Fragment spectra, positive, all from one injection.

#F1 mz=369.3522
369.352: 100 precursor
161.133: 62 C12H17+
147.117: 59 C11H15+
95.086: 39 C7H11+
135.117: 39 C10H15+
81.070: 33 C6H9+
109.101: 30 C8H13+
97.101: 29 C7H13+
119.086: 14 C9H11+
83.086: 13 C6H11+
ID: Composition C27H45+; not identified further. Likely class: Steroids and steroid derivatives. Confidence 1.00. RT 1.7 min.

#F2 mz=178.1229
178.123: 100 precursor
132.081: 54 C9H10N+ loss of C2H6O
119.049: 43 C8H7O+ loss of C3H9N
58.066: 15 C3H8N+
91.054: 12 C7H7+ loss of C4H9NO
88.022: 10
119.085: 8 C9H11+ loss of C2H5NO
155.975: 8
128.951: 7
172.954: 4
ID: Composition C11H16NO+; not identified further. Confidence 1.00. RT 2.7 min.
Structure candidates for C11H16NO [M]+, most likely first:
trimethyl(phenacyl)azanium, C[N+](C)(C)CC(=O)c1ccccc1 (22%)
(2-formylphenyl)methyl-trimethylazanium, C[N+](C)(C)Cc1ccccc1C=O (22%)
something else (56%)

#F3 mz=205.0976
188.071: 100 C11H10NO2+ loss of NH3
146.060: 70 C9H8NO+ loss of C2H5NO
60.045: 47
118.065: 12 C8H8N+ loss of C3H5NO2
144.081: 11 C10H10N+ loss of CH3NO2
128.951: 5
181.951: 5
189.074: 4
141.978: 4
140.982: 4
ID: Level 3: C11H12N2O2 | [M+H]+ | Tryptophan or isomer | NC(Cc1c[nH]c2ccccc12)C(=O)O The spectrum does not separate it from O=C(O)CNCc1c[nH]c2ccccc12. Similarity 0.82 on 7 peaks. RT 2.9 min.
